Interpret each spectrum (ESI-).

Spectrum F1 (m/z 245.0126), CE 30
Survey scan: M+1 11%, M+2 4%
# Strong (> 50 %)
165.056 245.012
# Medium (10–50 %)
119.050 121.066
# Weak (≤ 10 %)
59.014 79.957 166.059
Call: Likely formula C9H10O6S ([M-H]-, ion C9H9O6S-). (p = 0.99). Eluted at 4.9 min.
Possible structures for C9H10O6S [M-H]- (probability): 2-[4-(sulfooxy)phenyl]propanoic acid, CC(C(=O)O)c1ccc(OS(=O)(=O)O)cc1: 0.13; 3-[4-(sulfooxy)phenyl]propanoic acid, O=C(O)CCc1ccc(OS(=O)(=O)O)cc1: 0.12; 3-(3-Hydroxyphenyl)propionic acid sulfate, O=C(O)CCc1cccc(OS(=O)(=O)O)c1: 0.11; something else: 0.64
Annotated peaks: 119.050 = C8H7O- (CH2O5S lost); 121.066 = C8H9O- (CO5S lost); 165.056 = C9H9O3- (SO3 lost); 245.012 = precursor

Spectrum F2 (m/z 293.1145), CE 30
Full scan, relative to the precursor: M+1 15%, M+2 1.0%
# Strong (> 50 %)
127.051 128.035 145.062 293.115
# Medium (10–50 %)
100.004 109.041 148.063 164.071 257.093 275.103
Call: Ion formula C14H17N2O5-; adduct and structure open. (p = 1.00). Eluted at 4.9 min.
Annotated peaks: 100.004 = C3H2NO3- (C11H15NO2 lost); 109.041 = C5H5N2O- (C9H12O4 lost); 127.051 = C5H7N2O2- (C9H10O3 lost); 128.035 = C5H6NO3- (C9H11NO2 lost); 145.062 = C5H9N2O3- (C9H8O2 lost); 164.071 = C9H10NO2- (C5H7NO3 lost); 257.093 = C14H13N2O3- (2 H2O lost); 275.103 = C14H15N2O4- (H2O lost); 293.115 = precursor

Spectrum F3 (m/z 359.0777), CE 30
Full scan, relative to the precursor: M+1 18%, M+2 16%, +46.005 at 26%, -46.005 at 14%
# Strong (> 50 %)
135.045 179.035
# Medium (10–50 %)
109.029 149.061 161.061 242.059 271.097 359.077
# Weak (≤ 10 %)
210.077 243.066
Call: Ion formula C18H15O8-; adduct and structure open. Likely class: Stilbenes. (p = 1.00). Eluted at 4.9 min.
Annotated peaks: 109.029 = C6H5O2-; 135.045 = C8H7O2-; 149.061 = C9H9O2-; 161.061 = C10H9O2- (C8H6O6 lost); 179.035 = C9H7O4- (C9H8O4 lost); 242.059 = C14H10O4-•; 243.066 = C14H11O4- (C4H4O4 lost); 271.097 = C16H15O4- (C2O4 lost); 359.077 = precursor

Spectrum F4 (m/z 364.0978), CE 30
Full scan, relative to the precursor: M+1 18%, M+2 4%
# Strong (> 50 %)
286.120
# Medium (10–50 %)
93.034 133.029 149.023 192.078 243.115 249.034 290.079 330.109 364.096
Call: Likely formula C16H19N3O5S ([M-H]-, ion C16H18N3O5S-). (p = 0.96). Eluted at 5.1 min.
Possible structures for C16H19N3O5S [M-H]- (probability): Amoxicillin, CC1(C)SC2C(NC(=O)C(N)c3ccc(O)cc3)C(=O)N2C1C(=O)O: 0.29; amoxicillin diketopiperazine, CC1(C)SC(C2NC(=O)C(c3ccc(O)cc3)NC2=O)NC1C(=O)O: 0.20; something else: 0.51
Annotated peaks: 93.034 = C6H5O-; 133.029 = C8H5O2-; 192.078 = C9H10N3O2- (C7H8O3S lost); 249.034 = C11H9N2O3S- (C5H9NO2 lost); 286.120 = C15H16N3O3- (CH2O2S lost); 290.079 = C13H12N3O5- (C3H6S lost); 330.109 = C16H16N3O5- (H2S lost); 364.096 = precursor

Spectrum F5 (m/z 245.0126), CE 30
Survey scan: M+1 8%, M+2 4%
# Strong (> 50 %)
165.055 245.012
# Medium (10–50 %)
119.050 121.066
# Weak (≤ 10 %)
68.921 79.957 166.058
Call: Likely formula C9H10O6S ([M-H]-, ion C9H9O6S-). (p = 0.99). Eluted at 5.4 min.
Possible structures for C9H10O6S [M-H]- (probability): 2-[4-(sulfooxy)phenyl]propanoic acid, CC(C(=O)O)c1ccc(OS(=O)(=O)O)cc1: 0.13; 3-[4-(sulfooxy)phenyl]propanoic acid, O=C(O)CCc1ccc(OS(=O)(=O)O)cc1: 0.12; 3-(3-Hydroxyphenyl)propionic acid sulfate, O=C(O)CCc1cccc(OS(=O)(=O)O)c1: 0.11; something else: 0.64
Annotated peaks: 119.050 = C8H7O- (CH2O5S lost); 121.066 = C8H9O- (CO5S lost); 165.055 = C9H9O3- (SO3 lost); 245.012 = precursor

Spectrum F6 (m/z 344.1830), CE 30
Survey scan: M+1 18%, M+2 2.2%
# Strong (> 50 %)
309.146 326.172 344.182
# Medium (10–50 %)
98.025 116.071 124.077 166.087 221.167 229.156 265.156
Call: Likely formula C15H27N3O6 ([M-H]-, ion C15H26N3O6-). Likely class: Polypeptides. (p = 0.97). Eluted at 5.5 min.
Possible structures for C15H27N3O6 [M-H]- (probability): Asp-Leu-Val, CC(C)CC(NC(=O)C(N)CC(=O)O)C(=O)NC(C(=O)O)C(C)C: 0.08; Asp-Val-Ile, CCC(C)C(NC(=O)C(NC(=O)C(N)CC(=O)O)C(C)C)C(=O)O: 0.07; Asp-Val-Leu, CC(C)CC(NC(=O)C(NC(=O)C(N)CC(=O)O)C(C)C)C(=O)O: 0.06; Asp-Ile-Val, CCC(C)C(NC(=O)C(N)CC(=O)O)C(=O)NC(C(=O)O)C(C)C: 0.04; something else: 0.75
Annotated peaks: 98.025 = C4H4NO2-; 116.071 = C5H10NO2-; 124.077 = C7H10NO-; 166.087 = C9H12NO2- (C6H14N2O4 lost); 221.167 = C13H21N2O- (C2H5NO5 lost); 229.156 = C11H21N2O3- (C4H5NO3 lost); 265.156 = C14H21N2O3- (CH5NO3 lost); 309.146 = C15H21N2O5- (H2O + NH3 lost); 326.172 = C15H24N3O5- (H2O lost); 344.182 = precursor

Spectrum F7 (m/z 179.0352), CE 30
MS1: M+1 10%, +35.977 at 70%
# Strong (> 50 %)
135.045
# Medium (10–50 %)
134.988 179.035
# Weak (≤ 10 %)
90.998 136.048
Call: Likely formula C9H8O4 ([M-H]-, ion C9H7O4-). (p = 0.99). Eluted at 5.5 min.
Annotated peaks: 135.045 = C8H7O2- (CO2 lost); 179.035 = precursor

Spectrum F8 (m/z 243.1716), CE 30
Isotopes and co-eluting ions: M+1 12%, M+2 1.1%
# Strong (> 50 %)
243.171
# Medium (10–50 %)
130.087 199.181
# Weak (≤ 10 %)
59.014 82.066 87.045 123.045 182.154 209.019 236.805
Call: Ion formula C12H23N2O3-; adduct and structure open. Likely class: Carboxylic acids and derivatives. (p = 1.00). Eluted at 5.6 min.
Annotated peaks: 59.014 = C2H3O2- (C10H20N2O lost); 82.066 = C5H8N- (C7H15NO3 lost); 87.045 = C4H7O2- (C8H16N2O lost); 123.045 = C7H7O2- (C5H16N2O lost); 130.087 = C6H12NO2- (C6H11NO lost); 182.154 = C11H20NO- (CH3NO2 lost); 199.181 = C11H23N2O- (CO2 lost); 243.171 = precursor

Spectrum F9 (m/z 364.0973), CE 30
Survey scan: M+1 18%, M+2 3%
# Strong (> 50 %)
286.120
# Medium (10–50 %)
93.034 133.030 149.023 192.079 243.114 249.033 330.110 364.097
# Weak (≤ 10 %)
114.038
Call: Likely formula C16H19N3O5S ([M-H]-, ion C16H18N3O5S-). (p = 0.99). Eluted at 5.7 min.
Possible structures for C16H19N3O5S [M-H]- (probability): Amoxicillin, CC1(C)SC2C(NC(=O)C(N)c3ccc(O)cc3)C(=O)N2C1C(=O)O: 0.29; amoxicillin diketopiperazine, CC1(C)SC(C2NC(=O)C(c3ccc(O)cc3)NC2=O)NC1C(=O)O: 0.20; something else: 0.51
Annotated peaks: 93.034 = C6H5O-; 114.038 = C5H8NS-; 133.030 = C8H5O2-; 243.114 = C14H15N2O2- (C2H3NO3S lost); 249.033 = C11H9N2O3S- (C5H9NO2 lost); 286.120 = C15H16N3O3- (CH2O2S lost); 330.110 = C16H16N3O5- (H2S lost); 364.097 = precursor

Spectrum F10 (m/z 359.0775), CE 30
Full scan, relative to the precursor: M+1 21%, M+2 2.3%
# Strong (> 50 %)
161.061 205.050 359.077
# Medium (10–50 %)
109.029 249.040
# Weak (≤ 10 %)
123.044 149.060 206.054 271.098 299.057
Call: Likely formula C18H16O8 ([M-H]-, ion C18H15O8-). (p = 1.00). Eluted at 5.9 min.
Possible structures for C18H16O8 [M-H]- (probability): O=C(O)C1C(c2ccc(O)c(O)c2)C(C(=O)O)C1c1ccc(O)c(O)c1: 0.12; O=C(O)C1Cc2cc(O)c(O)cc2C(c2ccc(O)c(O)c2)C1C(=O)O (in silico): 0.04; something else: 0.84
Annotated peaks: 109.029 = C6H5O2-; 149.060 = C9H9O2-; 161.061 = C10H9O2- (C8H6O6 lost); 205.050 = C11H9O4- (C7H6O4 lost); 249.040 = C12H9O6- (C6H6O2 lost); 271.098 = C16H15O4- (C2O4 lost); 359.077 = precursor

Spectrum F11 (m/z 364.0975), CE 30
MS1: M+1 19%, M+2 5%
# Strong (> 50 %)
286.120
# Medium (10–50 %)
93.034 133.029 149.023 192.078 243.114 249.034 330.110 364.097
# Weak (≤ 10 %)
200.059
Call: Likely formula C16H19N3O5S ([M-H]-, ion C16H18N3O5S-). (p = 0.99). Eluted at 6.2 min.
Possible structures for C16H19N3O5S [M-H]- (probability): Amoxicillin, CC1(C)SC2C(NC(=O)C(N)c3ccc(O)cc3)C(=O)N2C1C(=O)O: 0.29; amoxicillin diketopiperazine, CC1(C)SC(C2NC(=O)C(c3ccc(O)cc3)NC2=O)NC1C(=O)O: 0.20; something else: 0.51
Annotated peaks: 93.034 = C6H5O-; 133.029 = C8H5O2-; 192.078 = C9H10N3O2- (C7H8O3S lost); 243.114 = C14H15N2O2- (C2H3NO3S lost); 249.034 = C11H9N2O3S- (C5H9NO2 lost); 286.120 = C15H16N3O3- (CH2O2S lost); 330.110 = C16H16N3O5- (H2S lost); 364.097 = precursor

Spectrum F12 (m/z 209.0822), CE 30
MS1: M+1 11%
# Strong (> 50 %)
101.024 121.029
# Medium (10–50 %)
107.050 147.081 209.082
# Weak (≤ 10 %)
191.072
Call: Ion formula C11H13O4-; adduct and structure open. (p = 1.00). Eluted at 6.4 min.
Annotated peaks: 101.024 = C4H5O3- (C7H8O lost); 107.050 = C7H7O- (C4H6O3 lost); 121.029 = C7H5O2- (C4H8O2 lost); 147.081 = C10H11O- (CH2O3 lost); 209.082 = precursor

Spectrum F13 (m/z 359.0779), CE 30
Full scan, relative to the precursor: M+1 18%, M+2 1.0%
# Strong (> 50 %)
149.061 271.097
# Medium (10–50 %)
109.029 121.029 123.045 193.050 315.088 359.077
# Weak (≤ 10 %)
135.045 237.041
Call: Likely formula C18H16O8 ([M-H]-, ion C18H15O8-). (p = 1.00). Eluted at 6.6 min.
Annotated peaks: 109.029 = C6H5O2-; 121.029 = C7H5O2-; 123.045 = C7H7O2-; 135.045 = C8H7O2-; 149.061 = C9H9O2-; 193.050 = C10H9O4- (C8H6O4 lost); 237.041 = C11H9O6- (C7H6O2 lost); 271.097 = C16H15O4- (C2O4 lost); 315.088 = C17H15O6- (CO2 lost); 359.077 = precursor

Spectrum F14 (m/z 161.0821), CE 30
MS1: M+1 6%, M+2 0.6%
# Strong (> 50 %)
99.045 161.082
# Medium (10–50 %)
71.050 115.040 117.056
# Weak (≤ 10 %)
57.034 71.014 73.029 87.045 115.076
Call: Ion formula C7H13O4-; adduct and structure open. (p = 1.00). Eluted at 6.6 min.
Annotated peaks: 71.014 = C3H3O2- (C4H10O2 lost); 71.050 = C4H7O- (C3H6O3 lost); 73.029 = C3H5O2- (C4H8O2 lost); 87.045 = C4H7O2- (C3H6O2 lost); 99.045 = C5H7O2- (C2H6O2 lost); 115.040 = C5H7O3- (C2H6O lost); 115.076 = C6H11O2- (CH2O2 lost); 117.056 = C5H9O3- (C2H4O lost); 161.082 = precursor

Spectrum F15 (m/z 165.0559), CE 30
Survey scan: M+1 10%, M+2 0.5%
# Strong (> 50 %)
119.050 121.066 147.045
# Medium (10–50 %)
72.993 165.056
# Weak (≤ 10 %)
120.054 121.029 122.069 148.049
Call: Ion formula C9H9O3-; adduct and structure open. (p = 1.00). Eluted at 6.9 min.
Annotated peaks: 72.993 = C2HO3- (C7H8 lost); 119.050 = C8H7O- (CH2O2 lost); 121.029 = C7H5O2- (C2H4O lost); 121.066 = C8H9O- (CO2 lost); 147.045 = C9H7O2- (H2O lost); 165.056 = precursor

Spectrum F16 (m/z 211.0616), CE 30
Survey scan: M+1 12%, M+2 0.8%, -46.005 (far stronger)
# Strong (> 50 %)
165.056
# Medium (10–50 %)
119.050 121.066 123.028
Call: Ion formula C10H11O5-; adduct and structure open. (p = 1.00). Eluted at 6.9 min.
Annotated peaks: 119.050 = C8H7O- (C2H4O4 lost); 121.066 = C8H9O- (C2H2O4 lost); 165.056 = C9H9O3- (CH2O2 lost)

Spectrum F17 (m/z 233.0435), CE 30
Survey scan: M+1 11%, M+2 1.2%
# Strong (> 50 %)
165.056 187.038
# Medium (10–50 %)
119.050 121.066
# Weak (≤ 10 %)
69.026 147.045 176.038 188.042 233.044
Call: Ion formula C10H10NaO5-; adduct and structure open. This ion alone may not settle the call. (p = 0.98). Eluted at 6.9 min.
Annotated peaks: 119.050 = C8H7O- (C2H3NaO4 lost); 121.066 = C8H9O- (C2HNaO4 lost); 147.045 = C9H7O2- (CH3NaO3 lost); 165.056 = C9H9O3- (CHNaO2 lost); 187.038 = C9H8NaO3- (CH2O2 lost); 233.044 = precursor

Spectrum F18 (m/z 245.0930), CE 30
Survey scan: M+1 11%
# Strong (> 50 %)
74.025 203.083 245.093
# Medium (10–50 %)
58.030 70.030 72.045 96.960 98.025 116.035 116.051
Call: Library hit: N-Acetyltryptophan; C13H14N2O3; [M-H]-; c1cccc2c(CC(NC(C)=O)C(=O)O)c[nH]c12. Compound class: Carboxylic acids and derivatives. Eluted at 7.1 min.
Annotated peaks: 58.030 = C2H4NO- (C11H9NO2 lost); 70.030 = C3H4NO- (C10H9NO2 lost); 72.045 = C3H6NO- (C10H7NO2 lost); 74.025 = C2H4NO2- glycinate; 98.025 = C4H4NO2- (C9H9NO lost); 116.035 = C4H6NO3- (C9H7N lost); 116.051 = C8H6N- (C5H7NO3 lost); 203.083 = C11H11N2O2- (C2H2O lost); 245.093 = precursor

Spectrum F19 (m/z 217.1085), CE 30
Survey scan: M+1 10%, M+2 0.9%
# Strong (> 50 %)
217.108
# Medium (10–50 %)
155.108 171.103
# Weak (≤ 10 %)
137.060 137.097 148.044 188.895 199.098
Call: Ion formula C10H17O5-; adduct and structure open. (p = 1.00). Eluted at 7.3 min.
Annotated peaks: 137.060 = C8H9O2- (C2H8O3 lost); 137.097 = C9H13O- (CH4O4 lost); 155.108 = C9H15O2- (CH2O3 lost); 171.103 = C9H15O3- (CH2O2 lost); 199.098 = C10H15O4- (H2O lost); 217.108 = precursor

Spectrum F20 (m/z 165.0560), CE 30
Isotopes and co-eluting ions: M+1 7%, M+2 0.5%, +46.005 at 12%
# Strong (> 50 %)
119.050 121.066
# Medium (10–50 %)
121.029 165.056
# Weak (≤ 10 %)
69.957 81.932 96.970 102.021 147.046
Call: Ion formula C9H9O3-; adduct and structure open. (p = 1.00). Eluted at 7.4 min.
Annotated peaks: 119.050 = C8H7O- (CH2O2 lost); 121.029 = C7H5O2- (C2H4O lost); 121.066 = C8H9O- (CO2 lost); 147.046 = C9H7O2- (H2O lost); 165.056 = precursor

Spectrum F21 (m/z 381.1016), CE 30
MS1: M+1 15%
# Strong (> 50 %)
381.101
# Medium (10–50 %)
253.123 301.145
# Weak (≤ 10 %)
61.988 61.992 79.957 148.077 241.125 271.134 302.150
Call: Likely formula C18H22O7S ([M-H]-, ion C18H21O7S-). (p = 0.99). Eluted at 7.5 min.
Annotated peaks: 253.123 = C17H17O2- (CH4O5S lost); 271.134 = C17H19O3- (CH2O4S lost); 301.145 = C18H21O4- (SO3 lost); 381.101 = precursor

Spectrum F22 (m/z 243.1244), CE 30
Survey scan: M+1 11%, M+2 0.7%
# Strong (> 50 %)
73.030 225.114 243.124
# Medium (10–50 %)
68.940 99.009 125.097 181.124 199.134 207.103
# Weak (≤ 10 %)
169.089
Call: Likely formula C12H20O5 ([M-H]-, ion C12H19O5-). (p = 0.99). Eluted at 8.2 min.
Annotated peaks: 73.030 = C3H5O2- (C9H14O3 lost); 99.009 = C4H3O3- (C8H16O2 lost); 125.097 = C8H13O- (C4H6O4 lost); 181.124 = C11H17O2- (CH2O3 lost); 199.134 = C11H19O3- (CO2 lost); 207.103 = C12H15O3- (2 H2O lost); 225.114 = C12H17O4- (H2O lost); 243.124 = precursor

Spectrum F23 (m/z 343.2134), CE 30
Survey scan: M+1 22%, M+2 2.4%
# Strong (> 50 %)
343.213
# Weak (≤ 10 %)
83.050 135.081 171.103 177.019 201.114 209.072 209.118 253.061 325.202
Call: Ion formula C18H31O6-; adduct and structure open. (p = 1.00). Eluted at 8.4 min.
Annotated peaks: 83.050 = C5H7O-; 135.081 = C9H11O-; 171.103 = C9H15O3- (C9H16O3 lost); 201.114 = C10H17O4- (C8H14O2 lost); 209.118 = C12H17O3- (C6H14O3 lost); 325.202 = C18H29O5- (H2O lost); 343.213 = precursor

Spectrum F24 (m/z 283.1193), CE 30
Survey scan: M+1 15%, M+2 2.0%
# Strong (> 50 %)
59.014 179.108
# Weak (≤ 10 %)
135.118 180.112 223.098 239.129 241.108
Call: Likely formula C14H20O6 ([M-H]-, ion C14H19O6-). (p = 0.98). Eluted at 8.7 min.
Annotated peaks: 59.014 = C2H3O2-; 135.118 = C10H15- (C4H4O6 lost); 179.108 = C11H15O2- (C3H4O4 lost); 223.098 = C12H15O4- (C2H4O2 lost)

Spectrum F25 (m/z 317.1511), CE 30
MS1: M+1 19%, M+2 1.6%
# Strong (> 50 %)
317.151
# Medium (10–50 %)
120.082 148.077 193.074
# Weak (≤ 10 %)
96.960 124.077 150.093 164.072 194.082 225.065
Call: Best ion formula, uncertain: C17H21N2O4-. (p = 0.90). Eluted at 8.9 min.
Annotated peaks: 120.082 = C8H10N- (C9H11NO4 lost); 124.077 = C7H10NO- (C10H11NO3 lost); 148.077 = C9H10NO- (C8H11NO3 lost); 150.093 = C9H12NO- (C8H9NO3 lost); 164.072 = C9H10NO2- (C8H11NO2 lost); 193.074 = C10H11NO3-•; 194.082 = C10H12NO3- (C7H9NO lost); 317.151 = precursor

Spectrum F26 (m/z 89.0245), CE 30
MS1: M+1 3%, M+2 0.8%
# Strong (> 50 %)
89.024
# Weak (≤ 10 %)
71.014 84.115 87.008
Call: Ion formula C3H5O3-; adduct and structure open. Possibly formed in the source. (p = 0.99). Eluted at 9.2 min.
Annotated peaks: 71.014 = C3H3O2- (H2O lost); 89.024 = precursor

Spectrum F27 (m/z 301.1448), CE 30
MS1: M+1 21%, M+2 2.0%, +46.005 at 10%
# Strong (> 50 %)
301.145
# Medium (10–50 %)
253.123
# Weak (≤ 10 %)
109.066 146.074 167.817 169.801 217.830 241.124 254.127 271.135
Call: Level 2: Enterodiol | C18H22O4 | [M-H]- | OCC(Cc1cccc(O)c1)C(CO)Cc1cccc(O)c1. Class: Lignans, neolignans and related compounds / Dibenzylbutane lignans. Eluted at 9.4 min.
Annotated peaks: 109.066 = C7H9O- (C11H12O3 lost); 253.123 = C17H17O2- (CH4O2 lost); 271.135 = C17H19O3- (CH2O lost); 301.145 = precursor

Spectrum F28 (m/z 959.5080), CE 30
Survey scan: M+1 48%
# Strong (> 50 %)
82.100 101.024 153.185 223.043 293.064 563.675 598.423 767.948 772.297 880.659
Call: Unknown. Eluted at 10.2 min.

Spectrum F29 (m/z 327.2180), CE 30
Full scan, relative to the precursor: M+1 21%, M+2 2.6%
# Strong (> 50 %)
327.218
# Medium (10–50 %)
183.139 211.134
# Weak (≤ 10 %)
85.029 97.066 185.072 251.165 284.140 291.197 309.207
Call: Ion formula C18H31O5-; adduct and structure open. Likely class: Fatty Acyls. (p = 1.00). Eluted at 11.0 min.
Annotated peaks: 85.029 = C4H5O2-; 97.066 = C6H9O-; 183.139 = C11H19O2- (C7H12O3 lost); 211.134 = C12H19O3- (C6H12O2 lost); 251.165 = C15H23O3- (C3H8O2 lost); 291.197 = C18H27O3- (2 H2O lost); 309.207 = C18H29O4- (H2O lost); 327.218 = precursor

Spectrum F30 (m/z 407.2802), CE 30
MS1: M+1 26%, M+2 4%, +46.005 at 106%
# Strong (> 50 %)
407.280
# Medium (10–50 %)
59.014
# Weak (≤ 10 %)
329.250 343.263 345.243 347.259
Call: Ion formula C24H39O5-; adduct and structure open. Likely class: Steroids and steroid derivatives. (p = 1.00). Eluted at 11.0 min.
Annotated peaks: 59.014 = C2H3O2-; 345.243 = C22H33O3- (C2H6O2 lost); 407.280 = precursor

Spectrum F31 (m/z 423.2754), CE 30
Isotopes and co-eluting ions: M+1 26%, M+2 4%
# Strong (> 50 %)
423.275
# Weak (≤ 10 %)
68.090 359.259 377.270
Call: Ion formula C24H39O6-; adduct and structure open. (p = 0.99). Eluted at 11.0 min.
Annotated peaks: 359.259 = C23H35O3- (CH2O2 + H2O lost); 377.270 = C23H37O4- (CH2O2 lost); 423.275 = precursor

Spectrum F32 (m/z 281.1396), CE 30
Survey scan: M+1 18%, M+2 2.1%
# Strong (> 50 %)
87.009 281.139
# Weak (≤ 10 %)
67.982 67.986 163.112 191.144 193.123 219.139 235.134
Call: Likely formula C15H22O5 ([M-H]-, ion C15H21O5-). Likely class: Prenol lipids. (p = 0.98). Eluted at 11.1 min.
Annotated peaks: 87.009 = C3H3O3- (C12H18O2 lost); 193.123 = C12H17O2- (C3H4O3 lost); 219.139 = C14H19O2- (CH2O3 lost); 281.139 = precursor

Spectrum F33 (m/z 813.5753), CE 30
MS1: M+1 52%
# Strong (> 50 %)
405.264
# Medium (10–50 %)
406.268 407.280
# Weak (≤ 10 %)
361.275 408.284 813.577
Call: No annotation. Eluted at 11.1 min.

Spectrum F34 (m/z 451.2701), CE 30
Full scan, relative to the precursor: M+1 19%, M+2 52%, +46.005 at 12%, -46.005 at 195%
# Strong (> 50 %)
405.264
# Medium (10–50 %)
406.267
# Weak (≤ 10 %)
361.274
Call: Ion formula C25H39O7-; adduct and structure open. Likely class: Steroids and steroid derivatives. (p = 1.00). Eluted at 11.1 min.
Annotated peaks: 405.264 = C24H37O5- (CH2O2 lost)

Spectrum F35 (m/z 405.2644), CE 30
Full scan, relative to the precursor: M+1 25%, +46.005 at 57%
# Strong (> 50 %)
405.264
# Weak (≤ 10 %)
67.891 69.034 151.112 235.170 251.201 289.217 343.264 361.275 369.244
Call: Ion formula C24H37O5-; adduct and structure open. (p = 0.97). Eluted at 11.4 min.
Annotated peaks: 69.034 = C4H5O-; 151.112 = C10H15O-; 235.170 = C15H23O2- (C9H14O3 lost); 251.201 = C16H27O2- (C8H10O3 lost); 289.217 = C19H29O2- (C5H8O3 lost); 343.264 = C23H35O2- (CH2O3 lost); 361.275 = C23H37O3- (CO2 lost); 369.244 = C24H33O3- (2 H2O lost); 405.264 = precursor

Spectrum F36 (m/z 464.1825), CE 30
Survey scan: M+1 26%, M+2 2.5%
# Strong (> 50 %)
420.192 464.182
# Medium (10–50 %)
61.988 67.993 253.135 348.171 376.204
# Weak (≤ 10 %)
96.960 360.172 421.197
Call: Ion formula C25H26N3O6-; adduct and structure open. Likely class: Tetrapyrroles and derivatives. (p = 0.99). Eluted at 11.4 min.
Annotated peaks: 253.135 = C16H17N2O-; 348.171 = C21H22N3O2- (C4H4O4 lost); 360.172 = C22H22N3O2- (C3H4O4 lost); 376.204 = C23H26N3O2- (C2O4 lost); 420.192 = C24H26N3O4- (CO2 lost); 464.182 = precursor

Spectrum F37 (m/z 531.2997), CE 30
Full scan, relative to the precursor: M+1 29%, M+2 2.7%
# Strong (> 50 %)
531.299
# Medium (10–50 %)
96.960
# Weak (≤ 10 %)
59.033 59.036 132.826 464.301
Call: Likely formula C27H48O8S ([M-H]-, ion C27H47O8S-). Likely class: Steroids and steroid derivatives. (p = 0.95). Eluted at 11.5 min.
Possible structures for C27H48O8S [M-H]- (probability): CC(C)C(O)CCC(C)C1CC(OS(=O)(=O)O)C2C3CC(O)C4(O)CC(O)CCC4(C)C3CCC12C: 0.15; 5b-Cyprinol sulfate, CC(CCCC(CO)COS(=O)(=O)O)C1CCC2C3C(O)CC4CC(O)CCC4(C)C3CC(O)C12C: 0.09; CC(C)CCCC(C)C1C(OS(=O)(=O)O)C(O)C2C3CC(O)C4(O)CC(O)CCC4(C)C3CCC21C: 0.07; CC(CCCC(C)C1CC(O)C2C3CC(O)C4(O)CC(O)CCC4(C)C3CCC12C)COS(=O)(=O)O: 0.04; CC(CO)CCCC(C)C1CC(OS(=O)(=O)O)C2C3CC(O)C4(O)CC(O)CCC4(C)C3CCC12C: 0.04; something else: 0.61
Annotated peaks: 96.960 = HO4S-; 531.299 = precursor

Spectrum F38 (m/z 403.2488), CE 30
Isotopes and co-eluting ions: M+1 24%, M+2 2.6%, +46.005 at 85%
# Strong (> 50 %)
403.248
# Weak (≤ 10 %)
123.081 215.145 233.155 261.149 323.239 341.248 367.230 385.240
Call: Likely formula C24H36O5 ([M-H]-, ion C24H35O5-). Likely class: Steroids and steroid derivatives. (p = 0.99). Eluted at 11.5 min.
Possible structures for C24H36O5 [M-H]- (probability): 7alpha,12alpha-dihydroxy-3-oxochol-4-en-24-oate, CC(CCC(=O)O)C1CCC2C3C(O)CC4=CC(=O)CCC4(C)C3CC(O)C12C: 0.37; CC(CCC(=O)O)C1CCC2C3C(O)CC4=CC(=O)CCC4(C)C3(O)CCC12C: 0.06; CCCC(C(=O)O)C1CCC2C3C(O)CC4=CC(=O)CCC4(C)C3CC(O)C12C: 0.04; something else: 0.53
Annotated peaks: 123.081 = C8H11O-; 215.145 = C15H19O- (C9H16O4 lost); 233.155 = C15H21O2- (C9H14O3 lost); 261.149 = C16H21O3- (C8H14O2 lost); 323.239 = C23H31O- (CH4O4 lost); 341.248 = C23H33O2- (CH2O3 lost); 403.248 = precursor

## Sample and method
MS platform: Thermo Scientific Q Exactive Plus
